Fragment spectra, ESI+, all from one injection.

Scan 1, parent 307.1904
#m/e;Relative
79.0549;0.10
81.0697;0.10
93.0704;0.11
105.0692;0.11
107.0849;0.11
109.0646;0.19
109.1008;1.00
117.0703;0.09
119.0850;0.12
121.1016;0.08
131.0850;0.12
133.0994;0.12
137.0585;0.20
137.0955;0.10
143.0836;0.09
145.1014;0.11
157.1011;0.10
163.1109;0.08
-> Composition C18H27O4+; not identified further. (p = 0.99). Observed at 5.1 min.
Peaks:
79.0549 C6H7+
81.0697 C6H9+
93.0704 C7H9+
105.0692 C8H9+
107.0849 C8H11+
109.0646 C7H9O+ loss of C11H18O3
109.1008 C8H13+ loss of C10H14O4
117.0703 C9H9+ loss of C9H18O4
119.0850 C9H11+ loss of C9H16O4
121.1016 C9H13+ loss of C9H14O4
131.0850 C10H11+ loss of C8H16O4
137.0955 C9H13O+ loss of C9H14O3
145.1014 C11H13+ loss of C7H14O4
157.1011 C12H13+ loss of C6H14O4
163.1109 C11H15O+ loss of C7H12O3
Ranked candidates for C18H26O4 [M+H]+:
CC(=O)C=CC=C(C)C(=O)CC12OC1(C)CC(O)CC2(C)C 0.27
COC(=O)C(C)=C(C)C=CC1(O)C(C)=C(C)C(=O)CC1(C)C 0.04
something else 0.69

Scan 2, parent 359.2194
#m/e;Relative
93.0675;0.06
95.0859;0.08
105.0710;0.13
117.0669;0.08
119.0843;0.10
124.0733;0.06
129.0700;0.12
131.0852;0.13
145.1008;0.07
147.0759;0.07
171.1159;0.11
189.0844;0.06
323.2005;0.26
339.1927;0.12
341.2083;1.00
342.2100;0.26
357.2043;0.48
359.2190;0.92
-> Composition C20H32NaO4+; not identified further. (p = 1.00). Observed at 6.1 min.
Peaks:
95.0859 C7H11+
129.0700 C10H9+
131.0852 C10H11+
145.1008 C11H13+
171.1159 C13H15+ loss of C7H17NaO4
341.2083 C20H30NaO3+ loss of H2O
359.2190 C20H32NaO4+ (precursor)

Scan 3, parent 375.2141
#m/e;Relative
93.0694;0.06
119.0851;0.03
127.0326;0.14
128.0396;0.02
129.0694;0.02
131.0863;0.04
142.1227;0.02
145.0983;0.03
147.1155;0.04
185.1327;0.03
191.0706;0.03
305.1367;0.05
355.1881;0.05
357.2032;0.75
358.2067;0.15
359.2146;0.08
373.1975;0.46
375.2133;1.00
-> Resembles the [M+Na]+ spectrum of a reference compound (CC(CCC(=O)O)C1CCC2(O)C3C(O)CC4CC(O)CCC4(C)C3CCC12C, m/z 431.2768); the precursor differs by -C4H8. Formula C20H32O5, [M+Na]+. The scaffold is a hypothesis. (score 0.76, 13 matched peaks). Observed at 5.6 min.
Peaks:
119.0851 C9H11+
129.0694 C10H9+
131.0863 C10H11+
185.1327 C14H17+ loss of C6H15NaO5
357.2032 C20H30NaO4+ loss of H2O
375.2133 C20H32NaO5+ (precursor)

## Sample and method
Organism or sample type: Macrocystis
Instrument: maXis
Study design: Untargeted LC-MS/MS profiling of extracts from different seaweed species collected in Hawaii. The design compares species; there are no interventions.
Preparation in this study: 50% methanol/water extracts of dried seaweed; LC-MS/MS on a Bruker maXis qTOF.
Extract: 50% methanol/water
Material: seaweed thallus
Title: Macroalgae samples from Kona, HI
Keywords: seaweed, macroalgae
Accession: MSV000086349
